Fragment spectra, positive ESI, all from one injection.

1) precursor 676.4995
++++ (above 60% of base peak): 482.4569 [C30H60NO3+]
+++ (25-60%): 266.2843 [C18H36N+]	284.2949 [C18H38NO+]	500.4677 [C30H62NO4+]
++ (5-25%): 60.0451 [C2H6NO+]	216.1960 [C12H26NO2+]	464.4466 [C30H58NO2+]
+ (below 5%): 81.0706	83.0862	95.0861	97.1018	109.1018	254.2844	303.3283	303.3502	658.4880
ID: C36H70NO10+; most likely C36H69NO10 as [M+H]+. No structure assigned. Confidence 0.96. RT = 880 s.
Ranked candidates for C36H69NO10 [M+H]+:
CCCCCCCCCCCCCCCC(O)C(COC1OC(C(=O)O)C(O)C(O)C1O)NC(=O)C(O)CCCCCCCCCC (in silico), p=0.19
other, p=0.81

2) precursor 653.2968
++++ (above 60% of base peak): 579.2604 [C34H35N4O5+]	653.2970 [C37H41N4O7+ precursor]
+++ (25-60%): 465.2287	503.2444	535.2707
++ (5-25%): 479.2441	480.2527	561.2511 [C34H33N4O4+]	594.2834	621.2712 [C36H37N4O6+]
+ (below 5%): 421.2383	507.2768	551.2655 [C33H35N4O4+]	566.2905	593.2770 [C35H37N4O5+]
ID: C37H41N4O7+; most likely C37H40N4O7 as [M+H]+. No structure assigned. Class: Tetrapyrroles and derivatives. Confidence 0.96. RT = 883 s.
Ranked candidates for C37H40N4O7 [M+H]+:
C=Cc1c(C)c2cc3nc(c4c5nc(cc6[nH]c(cc1[nH]2)c(C)c6CC)C(C)=C5C(=O)OC4(OC)C(=O)OC)C(CCC(=O)OC)C3C, p=0.30
C=Cc1c2[nH]c(c1C)C=C1N=C(C(=C(O)C(=O)OC)C3=NC(=CC4=NC(=C2)C(C)=C4CC)C(C)=C3C(=O)OC)C(CCC(=O)OC)C1C, p=0.24
CCC1=C(C=O)c2cc3[nH]c(cc4nc(c5c6[nH]c(cc1n2)c(C)c6C(=O)C5(OC)C(=O)OC)C(CCC(=O)OC)C4C)c(C)c3CC (in silico), p=0.03
other, p=0.43

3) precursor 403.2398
++++ (above 60% of base peak): 235.0521 [C12H12O3P+]	291.1146 [C16H20O3P+]	347.1773 [C20H28O3P+]
++ (5-25%): 57.0707 [C4H9+]
+ (below 5%): 95.0497	332.1410	388.2034	403.2395 [C24H36O3P+ precursor]
ID: C24H36O3P+; most likely C24H35O3P as [M+H]+. No structure assigned. Class: Benzene and substituted derivatives. Confidence 0.97. RT = 888 s.
Ranked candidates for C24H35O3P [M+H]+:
CC(C)(C)c1ccc(OP(O)Oc2ccc(C(C)(C)C)cc2C(C)(C)C)cc1, p=0.12
CC(C)(C)c1ccc(OP(O)Oc2ccccc2C(C)(C)C)c(C(C)(C)C)c1, p=0.09
CCCCOP(Oc1ccc(C(C)(C)C)cc1)Oc1ccc(C(C)(C)C)cc1 (in silico), p=0.04
other, p=0.75

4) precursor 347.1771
++++ (above 60% of base peak): 235.0522 [C12H12O3P+]	291.1147 [C16H20O3P+]
+++ (25-60%): 347.1775 [C20H28O3P+ precursor]
++ (5-25%): 57.0707 [C4H9+]	95.0498
+ (below 5%): 276.0786	332.1412
ID: C20H28O3P+; most likely C20H27O3P as [M+H]+. No structure assigned. Class: Benzene and substituted derivatives. Confidence 0.99. RT = 890 s.
Ranked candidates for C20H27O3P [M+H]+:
CC(C)(C)c1ccc(O[PH](=O)Oc2ccc(C(C)(C)C)cc2)cc1 (in silico), p=0.11
bis(4-butan-2-ylphenyl) hydrogen phosphite, CCC(C)c1ccc(OP(O)Oc2ccc(C(C)CC)cc2)cc1, p=0.06
bis(3-tert-butylphenyl) hydrogen phosphite, CC(C)(C)c1cccc(OP(O)Oc2cccc(C(C)(C)C)c2)c1, p=0.04
CC(C)(C)c1ccccc1O[PH](=O)Oc1ccccc1C(C)(C)C (in silico), p=0.03
(4-tert-butylphenoxy)-(4-tert-butylphenyl)phosphinic acid, CC(C)(C)c1ccc(OP(=O)(O)c2ccc(C(C)(C)C)cc2)cc1, p=0.03
other, p=0.73

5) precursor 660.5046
++++ (above 60% of base peak): 466.4624 [C30H60NO2+]
+++ (25-60%): 266.2846 [C18H36N+]	284.2950 [C18H38NO+]	484.4730 [C30H62NO3+]
++ (5-25%): 60.0451 [C2H6NO+]	84.9816	200.2009 [C12H26NO+]	264.2687 [C18H34N+]	292.2985	300.6812	302.3052	303.3433
+ (below 5%): 69.0705 [C5H9+]	118.1194
ID: C36H70NO9+; most likely C36H69NO9 as [M+H]+. No structure assigned. Class: Sphingolipids. Confidence 0.96. RT = 893 s.
Ranked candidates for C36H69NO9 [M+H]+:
CCCCCCCCCCCCCCCC(O)C(COC1OC(C(=O)O)C(O)C(O)C1O)NC(=O)CCCCCCCCCCC (in silico), p=0.20
other, p=0.80

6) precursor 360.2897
++++ (above 60% of base peak): 360.2898 [C23H38NO2+ precursor]
+++ (25-60%): 300.2687 [C21H34N+]	328.2636 [C22H34NO+]
++ (5-25%): 310.2530 [C22H32N+]
+ (below 5%): 217.9067	303.3262	303.3473
ID: Composition C23H38NO2+; not identified further. Confidence 0.99. RT = 894 s

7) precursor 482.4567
++++ (above 60% of base peak): 482.4571 [C30H60NO3+ precursor]
++ (5-25%): 60.0451 [C2H6NO+]	81.0705 [C6H9+]	83.0862 [C6H11+]	95.0861 [C7H11+]	97.1017 [C7H13+]	216.1961 [C12H26NO2+]	266.2844 [C18H36N+]	284.2950 [C18H38NO+]	464.4466 [C30H58NO2+]
+ (below 5%): 55.0550 [C4H7+]	57.0706 [C4H9+]	67.0550 [C5H7+]	69.0706 [C5H9+]	109.1016 [C8H13+]	111.1173 [C8H15+]	123.1170 [C9H15+]	163.1483 [C12H19+]	198.1850 [C12H24NO+]	254.2844 [C17H36N+]	303.3478	434.4351
ID: Composition C30H60NO3+; not identified further. Class: Sphingolipids. Confidence 1.00. RT = 901 s

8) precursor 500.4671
++++ (above 60% of base peak): 482.4569 [C30H60NO3+]
+++ (25-60%): 266.2843 [C18H36N+]	284.2949 [C18H38NO+]
++ (5-25%): 60.0451 [C2H6NO+]	81.0705 [C6H9+]	95.0861 [C7H11+]	97.1017 [C7H13+]	216.1960 [C12H26NO2+]	254.2845 [C17H36N+]	464.4468 [C30H58NO2+]
+ (below 5%): 67.0550	69.0706	70.0658	83.0861 [C6H11+]	109.1017 [C8H13+]	434.4354	500.4684 [C30H62NO4+ precursor]
ID: Composition C30H62NO4+; not identified further. Class: Sphingolipids. Confidence 1.00. RT = 903 s

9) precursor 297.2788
++++ (above 60% of base peak): 297.2790 [C19H37O2+ precursor]
++ (5-25%): 57.0706 [C4H9+]	71.0862 [C5H11+]	85.1018 [C6H13+]	95.0860 [C7H11+]
+ (below 5%): 55.0550 [C4H7+]	67.0549 [C5H7+]	69.0705 [C5H9+]	81.0705 [C6H9+]	83.0861 [C6H11+]	97.1018 [C7H13+]	99.1172 [C7H15+]	109.1016 [C8H13+]	111.1172 [C8H15+]	121.1012 [C9H13+]	123.1171 [C9H15+]	125.1329 [C9H17+]	135.1171 [C10H15+]	137.1325 [C10H17+]	224.7872	239.2372 [C16H31O+]	241.1232
ID: Composition C19H37O2+; not identified further. Confidence 1.00. RT = 910 s

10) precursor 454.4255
++++ (above 60% of base peak): 184.1332 [C10H18NO2+]	303.3427
+++ (25-60%): 138.1278 [C9H16N+]	436.4151 [C28H54NO2+]
++ (5-25%): 62.0429	71.0860 [C5H11+]	134.0555	268.2995	270.3153 [C18H40N+]	294.8766	389.4680	391.2673
ID: Composition C28H56NO3+; not identified further. Confidence 0.94. RT = 912 s.
Ranked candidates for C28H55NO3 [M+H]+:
10-(octadecylamino)-10-oxodecanoic acid, CCCCCCCCCCCCCCCCCCNC(=O)CCCCCCCCC(=O)O, p=0.14
other, p=0.86

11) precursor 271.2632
++++ (above 60% of base peak): 271.2633 [C17H35O2+ precursor]
++ (5-25%): 57.0707 [C4H9+]	69.0706 [C5H9+]	71.0863 [C5H11+]	83.0862 [C6H11+]	85.1018 [C6H13+]	97.1018 [C7H13+]	103.0759 [C5H11O2+]	117.0914 [C6H13O2+]
+ (below 5%): 55.0551 [C4H7+]	73.0655 [C4H9O+]	81.0705 [C6H9+]	89.0603	95.0862 [C7H11+]	97.0654 [C6H9O+]	111.0807 [C7H11O+]	111.1173 [C8H15+]	121.1014 [C9H13+]	125.0964 [C8H13O+]	131.1068 [C7H15O2+]	135.1168 [C10H15+]	149.1326 [C11H17+]
ID: C17H35O2+; most likely C17H34O2 as [M+H]+. No structure assigned. Class: Fatty Acyls. Confidence 0.99. RT = 915 s.
Ranked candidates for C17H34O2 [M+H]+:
Methyl hexadecanoate, CCCCCCCCCCCCCCCC(=O)OC, p=0.38
other, p=0.62

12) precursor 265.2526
++++ (above 60% of base peak): 265.2526 [C18H33O+ precursor]
++ (5-25%): 57.0707 [C4H9+]	67.0550 [C5H7+]	81.0705 [C6H9+]	95.0860 [C7H11+]	97.0652 [C6H9O+]	97.1017 [C7H13+]	121.1015 [C9H13+]	135.1169 [C10H15+]	247.2420 [C18H31+]
+ (below 5%): 50.9774	51.9942	69.0705 [C5H9+]	82.9086	107.0857 [C8H11+]	109.1016 [C8H13+]	137.0362	139.1121 [C9H15O+]	149.1319 [C11H17+]	157.0638	163.1484 [C12H19+]	191.1799 [C14H23+]
ID: Composition C18H33O+; not identified further. Class: Fatty Acyls. Confidence 1.00. RT = 918 s

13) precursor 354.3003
++++ (above 60% of base peak): 354.3005 [C21H40NO3+ precursor]
++ (5-25%): 60.0451 [C2H6NO+]	212.1647 [C12H22NO2+]	303.3378	312.2898 [C19H38NO2+]	336.2897 [C21H38NO2+]
+ (below 5%): 69.0706 [C5H9+]	81.0705 [C6H9+]	83.0862 [C6H11+]	93.0704 [C7H9+]	95.0861 [C7H11+]	97.1015 [C7H13+]	107.0860 [C8H11+]	109.1017 [C8H13+]	133.1013 [C10H13+]	142.1593 [C9H20N+]	168.1751 [C11H22N+]	245.2267 [C18H29+]	263.2371 [C18H31O+]	280.2641 [C18H34NO+]	304.2631	324.2895
ID: Composition C21H40NO3+; not identified further. Confidence 0.99. RT = 919 s

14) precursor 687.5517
++++ (above 60% of base peak): 144.0657 [C6H10NO3+]
+++ (25-60%): 84.0451 [C4H6NO+]	126.0553 [C6H8NO2+]	320.2583	338.2690 [C20H36NO3+]	350.2691 [C21H36NO3+]	398.2903 [C22H40NO5+]
++ (5-25%): 96.0450 [C5H6NO+]	254.2478 [C16H32NO+]	272.2589 [C16H34NO2+]	303.3441	332.2582	380.2791	669.5403
+ (below 5%): 83.0863	97.1019	98.0606	109.0289 [C6H5O2+]	219.2115	237.2214 [C16H29O+]	362.2682	367.2968
ID: C38H75N2O8+; most likely C38H74N2O8 as [M+H]+. No structure assigned. Confidence 0.82. RT = 922 s.
Ranked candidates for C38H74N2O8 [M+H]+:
CC(C)CCCCCCCCCCC(O)CC(=O)NC1C(O)OC(CO)C(O)C1NC(=O)CC(O)CCCCCCCCCCC(C)C (in silico), p=0.06
CCCCCCCCCCCCCC(O)CC(=O)NC1C(O)OC(CO)C(O)C1NC(=O)CC(O)CCCCCCCCCCCCC (in silico), p=0.05
other, p=0.89

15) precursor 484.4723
++++ (above 60% of base peak): 466.4620 [C30H60NO2+]
+++ (25-60%): 200.2010 [C12H26NO+]	266.2842 [C18H36N+]	284.2948 [C18H38NO+]
++ (5-25%): 60.0451 [C2H6NO+]	81.0705 [C6H9+]	95.0861 [C7H11+]	109.1017 [C8H13+]	254.2842 [C17H36N+]	302.3055 [C18H40NO2+]	448.4513 [C30H58NO+]	484.4713 [C30H62NO3+ precursor]
+ (below 5%): 57.0706	67.0550 [C5H7+]	69.0706	70.0659	83.0862	97.1016	303.3348
ID: Composition C30H62NO3+; not identified further. Class: Sphingolipids. Confidence 1.00. RT = 924 s

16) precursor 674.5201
++++ (above 60% of base peak): 466.4619 [C30H60NO2+]
+++ (25-60%): 284.2948 [C18H38NO+]	484.4730 [C30H62NO3+]
++ (5-25%): 60.0451 [C2H6NO+]	200.2011 [C12H26NO+]	266.2840 [C18H36N+]	302.3051	303.3393	448.4506
+ (below 5%): 61.9355	81.0707	95.0860 [C7H11+]	109.1017 [C8H13+]	160.2078	170.1779	249.7721	254.2839	313.1204	467.7461	595.9075	656.5054
ID: C37H72NO9+; most likely C37H71NO9 as [M+H]+. No structure assigned. Class: Sphingolipids. Confidence 0.95. RT = 925 s

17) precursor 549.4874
++++ (above 60% of base peak): 549.4874 [C35H65O4+ precursor]
+++ (25-60%): 95.0860 [C7H11+]
++ (5-25%): 55.0550 [C4H7+]	57.0707 [C4H9+]	67.0549 [C5H7+]	69.0706 [C5H9+]	71.0862 [C5H11+]	81.0705 [C6H9+]	83.0862 [C6H11+]	85.1018 [C6H13+]	93.0704 [C7H9+]	97.1017 [C7H13+]	109.1016 [C8H13+]	121.1015 [C9H13+]	123.1171 [C9H15+]	135.1168 [C10H15+]	137.1328 [C10H17+]	149.1326 [C11H17+]	237.2213 [C16H29O+]	239.2372 [C16H31O+]
+ (below 5%): 107.0861 [C8H11+]	219.2099
ID: C35H65O4+; most likely C35H66O5 as [M+H-H2O]+. No structure assigned. Class: Glycerolipids. Confidence 0.97. RT = 925 s

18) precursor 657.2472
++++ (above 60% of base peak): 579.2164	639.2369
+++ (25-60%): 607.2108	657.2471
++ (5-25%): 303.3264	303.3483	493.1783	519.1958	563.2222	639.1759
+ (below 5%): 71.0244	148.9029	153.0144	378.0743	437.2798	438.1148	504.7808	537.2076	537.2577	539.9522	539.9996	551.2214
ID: No confident match or formula. RT = 937 s

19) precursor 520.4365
++++ (above 60% of base peak): 177.0548 [C10H9O3+]
++ (5-25%): 57.0707 [C4H9+]	149.0599 [C9H9O2+]	213.0756	233.1174 [C14H17O3+]	303.3362
+ (below 5%): 71.0862	85.1019 [C6H13+]	98.9804	135.0442 [C8H7O2+]	191.1059	195.0654 [C10H11O4+]	205.1224	223.7910	410.3460	417.0255
ID: C32H58NO4+; most likely C32H54O4 as [M+NH4]+. No structure assigned. Confidence 0.92. RT = 937 s

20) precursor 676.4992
++++ (above 60% of base peak): 482.4569 [C30H60NO3+]
+++ (25-60%): 284.2946 [C18H38NO+]	500.4666
++ (5-25%): 60.0452 [C2H6NO+]	216.1955 [C12H26NO2+]	220.1431	254.2843 [C17H36N+]	266.2841 [C18H36N+]	303.3437	464.4461 [C30H58NO2+]
+ (below 5%): 70.0660	95.0861	109.1016	136.0620	184.0730	198.1848	230.8679	361.9219	460.3275	630.0691
ID: C36H70NO10+; most likely C36H69NO10 as [M+H]+. No structure assigned. Confidence 0.94. RT = 946 s.
Ranked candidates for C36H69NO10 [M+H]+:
CCCCCCCCCCCCCCCC(O)C(COC1OC(C(=O)O)C(O)C(O)C1O)NC(=O)C(O)CCCCCCCCCC (in silico), p=0.19
other, p=0.81

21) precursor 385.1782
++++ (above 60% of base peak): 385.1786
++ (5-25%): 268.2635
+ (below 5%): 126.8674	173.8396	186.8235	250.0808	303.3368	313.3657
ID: Unassigned. RT = 954 s

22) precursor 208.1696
++++ (above 60% of base peak): 208.1698 [C13H22NO+ precursor]
+++ (25-60%): 136.1122 [C9H14N+]
++ (5-25%): 84.0814 [C5H10N+]	176.1434 [C12H18N+]
+ (below 5%): 86.0970	108.0812 [C7H10N+]	110.0967	138.0916	139.1116	149.0598	149.0963	151.1118	159.1167
ID: Composition C13H22NO+; not identified further. Confidence 0.94. RT = 955 s

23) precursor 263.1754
++++ (above 60% of base peak): 263.1754 [C15H23N2O2+ precursor]
++ (5-25%): 176.1437 [C12H18N+]	203.1540 [C13H19N2+]	221.8840	235.1806 [C14H23N2O+]
+ (below 5%): 59.0120 [C2H3O2+]	81.0703 [C6H9+]	84.1046	93.0705 [C7H9+]	108.0812 [C7H10N+]	110.0967 [C7H12N+]	119.0862 [C9H11+]	135.1171 [C10H15+]	152.1068 [C9H14NO+]	153.0926	159.1171 [C12H15+]	216.2216	217.1700 [C14H21N2+]	219.0994	220.8842	221.1645 [C13H21N2O+]	254.3081
ID: Composition C15H23N2O2+; not identified further. Confidence 0.94. RT = 956 s

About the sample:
Listed for the study as a whole: Synechococcus, environmental samples
Acquired on: Orbitrap QExactive HF
Study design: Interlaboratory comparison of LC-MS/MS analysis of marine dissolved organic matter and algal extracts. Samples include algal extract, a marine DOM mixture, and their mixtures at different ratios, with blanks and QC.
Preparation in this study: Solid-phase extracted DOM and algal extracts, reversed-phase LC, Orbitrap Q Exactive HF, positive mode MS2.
Material: mixture of algal extract and marine DOM
Study: DOM Interlab-LCMS 2021 - lab15
Keywords: DOM, Interlab Study
Repository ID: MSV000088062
